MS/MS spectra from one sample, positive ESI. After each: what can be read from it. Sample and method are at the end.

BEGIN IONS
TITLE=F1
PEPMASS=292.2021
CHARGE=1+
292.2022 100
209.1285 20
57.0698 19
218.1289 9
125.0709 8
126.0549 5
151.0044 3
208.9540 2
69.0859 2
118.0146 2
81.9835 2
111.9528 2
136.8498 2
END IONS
Likely formula C16H25N3O2 ([M+H]+, ion C16H26N3O2+). Confidence 0.95. tR 579 s.
Peak assignments: 292.2022 C16H26N3O2+ (precursor) | 218.1289 C12H16N3O+ | 209.1285 C11H17N2O2+ | 126.0549 C6H8NO2+ | 125.0709 C6H9N2O+ | 57.0698 C4H9+

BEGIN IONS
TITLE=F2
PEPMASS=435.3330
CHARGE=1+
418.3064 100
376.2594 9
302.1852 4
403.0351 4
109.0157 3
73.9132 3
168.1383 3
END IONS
Tentative composition C24H43N4O3+. Confidence 0.87. tR 584 s.
Peak assignments: 418.3064 C24H40N3O3+ | 376.2594 C21H34N3O3+

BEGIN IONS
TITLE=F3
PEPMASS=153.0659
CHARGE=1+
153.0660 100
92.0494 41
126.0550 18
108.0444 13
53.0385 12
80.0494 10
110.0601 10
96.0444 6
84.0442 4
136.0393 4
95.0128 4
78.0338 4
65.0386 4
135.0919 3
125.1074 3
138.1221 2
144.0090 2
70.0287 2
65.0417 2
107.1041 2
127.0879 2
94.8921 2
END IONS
Level 3: C7H8N2O2 | [M+H]+ | Cn1ccc(=O)c(C(=N)O)c1 or isomer. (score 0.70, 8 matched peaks). tR 584 s.
Peak assignments: 153.0660 C7H9N2O2+ (precursor) | 136.0393 C7H6NO2+ | 108.0444 C6H6NO+ | 95.0128 C5H3O2+ | 92.0494 C6H6N+ | 84.0442 C4H6NO+ | 80.0494 C5H6N+ | 78.0338 C5H4N+ | 53.0385 C4H5+

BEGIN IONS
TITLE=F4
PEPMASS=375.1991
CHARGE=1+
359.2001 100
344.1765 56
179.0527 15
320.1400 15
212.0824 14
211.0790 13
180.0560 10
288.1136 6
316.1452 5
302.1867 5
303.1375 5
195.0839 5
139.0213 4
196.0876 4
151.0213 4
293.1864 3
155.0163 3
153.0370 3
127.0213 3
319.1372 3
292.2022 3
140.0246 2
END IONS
Unknown. tR 593 s.

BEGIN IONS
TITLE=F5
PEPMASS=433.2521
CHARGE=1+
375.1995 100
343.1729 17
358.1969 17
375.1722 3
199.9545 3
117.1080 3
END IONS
Unknown. tR 593 s.

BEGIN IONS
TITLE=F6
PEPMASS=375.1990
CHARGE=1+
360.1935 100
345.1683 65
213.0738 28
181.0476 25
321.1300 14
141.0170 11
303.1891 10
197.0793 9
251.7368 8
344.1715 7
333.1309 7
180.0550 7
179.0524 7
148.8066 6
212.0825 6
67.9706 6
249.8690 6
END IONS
No annotation. tR 594 s.

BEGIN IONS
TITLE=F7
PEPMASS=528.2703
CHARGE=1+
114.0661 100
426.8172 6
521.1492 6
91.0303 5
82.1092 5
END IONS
Unassigned. tR 603 s.

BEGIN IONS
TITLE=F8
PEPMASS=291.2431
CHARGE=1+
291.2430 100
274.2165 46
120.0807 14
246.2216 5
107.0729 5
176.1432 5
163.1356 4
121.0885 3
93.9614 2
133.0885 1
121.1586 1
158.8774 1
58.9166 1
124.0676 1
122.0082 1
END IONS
Likely formula C18H30N2O ([M+H]+, ion C18H31N2O+). Class: Pyridines and derivatives. Confidence 0.75. tR 611 s.
Peak assignments: 291.2430 C18H31N2O+ (precursor) | 274.2165 C18H28NO+ | 246.2216 C17H28N+ | 176.1432 C12H18N+ | 120.0807 C8H10N+ | 107.0729 C7H9N+•

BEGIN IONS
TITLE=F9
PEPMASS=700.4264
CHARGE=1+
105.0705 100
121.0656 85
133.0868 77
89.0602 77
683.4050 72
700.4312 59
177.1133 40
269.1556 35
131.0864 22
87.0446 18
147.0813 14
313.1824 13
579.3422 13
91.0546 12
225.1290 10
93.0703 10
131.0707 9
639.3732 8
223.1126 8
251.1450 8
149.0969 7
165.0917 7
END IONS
Unknown. tR 612 s.

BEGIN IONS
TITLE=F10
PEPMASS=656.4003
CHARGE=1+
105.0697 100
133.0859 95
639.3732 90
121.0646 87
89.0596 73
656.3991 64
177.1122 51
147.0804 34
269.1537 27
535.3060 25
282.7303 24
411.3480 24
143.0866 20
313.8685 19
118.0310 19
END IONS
The ion is C34H58NO11+. Confidence 0.99. tR 612 s.
Peak assignments: 656.3991 C34H58NO11+ (precursor) | 639.3732 C34H55O11+ | 411.3480 C28H45NO+• | 269.1537 C18H21O2+ | 177.1122 C8H17O4+ | 147.0804 C10H11O+ | 133.0859 C6H13O3+ | 121.0646 C8H9O+ | 105.0697 C8H9+ | 89.0596 C4H9O2+

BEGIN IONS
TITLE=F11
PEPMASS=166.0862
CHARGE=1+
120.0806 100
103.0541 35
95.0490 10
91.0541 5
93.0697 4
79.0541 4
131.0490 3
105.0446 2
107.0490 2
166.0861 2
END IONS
[M+H]+ of Phenylalanine (C9H11NO2); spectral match. NC(Cc1ccccc1)C(=O)O. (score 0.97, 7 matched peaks). tR 613 s.
Peak assignments: 166.0861 C9H12NO2+ (precursor) | 120.0806 C8H10N+ phenylalanine immonium | 107.0490 C7H7O+ | 103.0541 C8H7+ | 95.0490 C6H7O+ | 93.0697 C7H9+ | 91.0541 C7H7+ benzyl/tropylium | 79.0541 C6H7+

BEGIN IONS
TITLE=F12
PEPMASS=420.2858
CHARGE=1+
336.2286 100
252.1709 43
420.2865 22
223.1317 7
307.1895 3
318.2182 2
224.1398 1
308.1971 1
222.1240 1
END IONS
Tentative composition C23H38N3O4+. Confidence 0.79. tR 613 s.
Peak assignments: 420.2865 C23H38N3O4+ (precursor) | 336.2286 C18H30N3O3+ | 252.1709 C13H22N3O2+

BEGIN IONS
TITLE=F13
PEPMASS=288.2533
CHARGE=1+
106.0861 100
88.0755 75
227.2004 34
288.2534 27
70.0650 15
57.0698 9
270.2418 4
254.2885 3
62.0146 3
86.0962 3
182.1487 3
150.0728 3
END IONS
Lauryl diethanolamide, C16H33NO3, [M+H]+, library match (level 2). SMILES CCCCCCCCCCCC(=O)N(CCO)CCO Chain, branch and double-bond positions are not determined. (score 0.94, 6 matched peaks). tR 615 s.
Peak assignments: 288.2534 C16H34NO3+ (precursor) | 270.2418 C16H32NO2+ | 227.2004 C14H27O2+ | 106.0861 C4H12NO2+ | 88.0755 C4H10NO+ | 70.0650 C4H8N+ | 57.0698 C4H9+

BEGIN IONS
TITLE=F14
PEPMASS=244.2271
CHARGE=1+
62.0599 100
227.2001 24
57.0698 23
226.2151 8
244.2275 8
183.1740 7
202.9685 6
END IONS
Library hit: N-lauroylethanolamine; C14H29NO2; [M+H]+; C(CCCCC)CCCCCC(=O)NCCO. Shorthand NAE 12:0. Chain isomers are possible. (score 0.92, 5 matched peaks). tR 624 s.
Peak assignments: 244.2275 C14H30NO2+ (precursor) | 227.2001 C14H27O2+ | 183.1740 C12H23O+ | 62.0599 C2H8NO+ | 57.0698 C4H9+

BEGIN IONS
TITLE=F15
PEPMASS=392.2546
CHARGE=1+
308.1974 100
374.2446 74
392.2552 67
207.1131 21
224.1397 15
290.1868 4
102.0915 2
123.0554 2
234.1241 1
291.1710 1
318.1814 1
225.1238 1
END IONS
Likely formula C21H33N3O4 ([M+H]+, ion C21H34N3O4+). Confidence 0.99. tR 624 s.
Candidates for C21H33N3O4 [M+H]+, with the chance of each: CC(C)(C)C(=O)Nc1cc(NC(=O)C(C)(C)C)c(O)c(NC(=O)C(C)(C)C)c1 (in silico): 0.04 | CC(C)CC(=O)Nc1cc(NC(=O)CC(C)C)c(O)c(NC(=O)CC(C)C)c1 (in silico): 0.04 | CCCCC(=O)Nc1cc(NC(=O)CCCC)c(O)c(NC(=O)CCCC)c1 (in silico): 0.03 | other: 0.89
Peak assignments: 392.2552 C21H34N3O4+ (precursor) | 308.1974 C16H26N3O3+ | 290.1868 C16H24N3O2+ | 224.1397 C11H18N3O2+ | 207.1131 C11H15N2O2+

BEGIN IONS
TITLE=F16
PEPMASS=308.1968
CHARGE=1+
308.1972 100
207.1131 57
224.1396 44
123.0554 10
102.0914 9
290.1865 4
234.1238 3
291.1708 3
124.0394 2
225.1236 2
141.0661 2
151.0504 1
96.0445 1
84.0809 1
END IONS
The ion is C16H26N3O3+. Confidence 1.00. tR 625 s.
Peak assignments: 308.1972 C16H26N3O3+ (precursor) | 291.1708 C16H23N2O3+ | 290.1865 C16H24N3O2+ | 234.1238 C12H16N3O2+ | 224.1396 C11H18N3O2+ | 207.1131 C11H15N2O2+ | 124.0394 C6H6NO2+ | 123.0554 C6H7N2O+ | 102.0914 C5H12NO+

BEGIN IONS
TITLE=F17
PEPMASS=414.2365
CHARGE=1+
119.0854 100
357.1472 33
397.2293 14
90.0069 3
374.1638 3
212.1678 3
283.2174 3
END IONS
Likely formula C21H33N3O4 ([M+Na]+, ion C21H33N3NaO4+). Another ion of the same compound would help confirm this. Confidence 0.92. tR 626 s.
Peak assignments: 119.0854 C9H11+

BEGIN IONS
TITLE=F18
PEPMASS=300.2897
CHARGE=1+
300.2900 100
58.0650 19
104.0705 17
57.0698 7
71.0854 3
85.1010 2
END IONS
The ion is C18H38NO2+. Confidence 1.00. tR 635 s.
Candidates, with the chance of each: laurcetium, CCCCCCCCCCCC[N+](C)(C)CC(=O)OCC as [M]+: 0.06 | carboxymethyl-dimethyl-tetradecylazanium, CCCCCCCCCCCCCC[N+](C)(C)CC(=O)O as [M+H]+: 0.04 | other: 0.90
Peak assignments: 300.2900 C18H38NO2+ (precursor) | 104.0705 C4H10NO2+ | 85.1010 C6H13+ | 71.0854 C5H11+ | 58.0650 C3H8N+ | 57.0698 C4H9+

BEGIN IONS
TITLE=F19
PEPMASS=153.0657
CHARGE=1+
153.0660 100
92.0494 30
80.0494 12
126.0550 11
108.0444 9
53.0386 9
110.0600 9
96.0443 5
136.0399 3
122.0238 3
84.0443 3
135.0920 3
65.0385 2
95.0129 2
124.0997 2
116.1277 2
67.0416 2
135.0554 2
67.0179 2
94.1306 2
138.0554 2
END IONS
C7H8N2O2, [M+H]+: Cn1ccc(=O)c(C(=N)O)c1 or an isomer (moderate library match). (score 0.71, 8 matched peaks). tR 644 s.
Peak assignments: 153.0660 C7H9N2O2+ (precursor) | 136.0399 C7H6NO2+ | 108.0444 C6H6NO+ | 95.0129 C5H3O2+ | 92.0494 C6H6N+ | 84.0443 C4H6NO+ | 80.0494 C5H6N+ | 67.0179 C4H3O+ | 53.0386 C4H5+

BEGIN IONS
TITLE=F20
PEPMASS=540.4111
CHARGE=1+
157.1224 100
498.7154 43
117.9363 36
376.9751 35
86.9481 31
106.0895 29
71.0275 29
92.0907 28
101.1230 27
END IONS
Unassigned. tR 648 s.

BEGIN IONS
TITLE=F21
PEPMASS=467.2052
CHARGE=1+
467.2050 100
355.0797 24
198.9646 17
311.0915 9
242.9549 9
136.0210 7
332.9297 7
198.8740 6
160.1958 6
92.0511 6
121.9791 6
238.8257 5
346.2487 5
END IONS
Not annotated. tR 662 s.

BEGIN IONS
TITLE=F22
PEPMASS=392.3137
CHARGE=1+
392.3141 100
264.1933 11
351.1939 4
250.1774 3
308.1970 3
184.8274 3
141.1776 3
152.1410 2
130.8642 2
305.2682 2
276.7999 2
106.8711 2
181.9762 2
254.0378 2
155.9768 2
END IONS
Unassigned. tR 683 s.

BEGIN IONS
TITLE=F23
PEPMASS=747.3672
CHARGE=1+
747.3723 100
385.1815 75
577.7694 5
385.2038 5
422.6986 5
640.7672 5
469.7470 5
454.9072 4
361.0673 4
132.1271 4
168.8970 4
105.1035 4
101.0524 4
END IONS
Unknown. tR 685 s.

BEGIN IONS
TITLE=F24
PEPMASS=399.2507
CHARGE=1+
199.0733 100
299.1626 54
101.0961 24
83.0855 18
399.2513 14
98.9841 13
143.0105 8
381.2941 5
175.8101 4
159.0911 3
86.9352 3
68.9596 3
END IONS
[M+H]+, C18H39O7P, CCCCOCCOP(=O)(OCCOCCCC)OCCOCCCC, Tri(butoxyethyl)phosphate [level 2]. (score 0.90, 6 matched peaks). tR 686 s.
Peak assignments: 399.2513 C18H40O7P+ (precursor) | 199.0733 C6H16O5P+ | 143.0105 C2H8O5P+ | 101.0961 C6H13O+ | 98.9841 H4O4P+ | 83.0855 C6H11+

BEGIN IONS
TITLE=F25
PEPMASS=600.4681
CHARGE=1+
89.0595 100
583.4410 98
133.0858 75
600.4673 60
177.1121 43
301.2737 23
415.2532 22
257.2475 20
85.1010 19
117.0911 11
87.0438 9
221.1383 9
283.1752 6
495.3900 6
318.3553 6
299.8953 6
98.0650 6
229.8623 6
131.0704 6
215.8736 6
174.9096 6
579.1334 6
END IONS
C30H62O10, [M+NH4]+: Polidocanol or an isomer (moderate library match). CCCCCCCCCCCCOCCOCCOCCOCCOCCOCCOCCOCCOCCO Chain, branch and double-bond positions are not determined. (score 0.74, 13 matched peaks). tR 686 s.
Peak assignments: 600.4673 C30H66NO10+ (precursor) | 583.4410 C30H63O10+ | 415.2532 C18H39O10+ | 301.2737 C18H37O3+ | 283.1752 C12H27O7+ | 257.2475 C16H33O2+ | 221.1383 C10H21O5+ | 177.1121 C8H17O4+ | 133.0858 C6H13O3+ | 131.0704 C6H11O3+ | 117.0911 C6H13O2+ | 89.0595 C4H9O2+ | 87.0438 C4H7O2+ | 85.1010 C6H13+

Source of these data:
Species: Bifidobacterium longum
Instrument: Orbitrap Fusion Lumos
Preparation in this study: Culture extracted with methanol-water (4:1); reverse-phase C18 LC-MS, positive electrospray, Orbitrap Fusion Lumos.
This injection: treatment: cholic acid and deoxycholic acid without GR-7; time: 8 hours; extract: methanol-water (4:1); method: C18 reverse phase, positive ESI, Orbitrap Fusion Lumos; material: culture
Dataset: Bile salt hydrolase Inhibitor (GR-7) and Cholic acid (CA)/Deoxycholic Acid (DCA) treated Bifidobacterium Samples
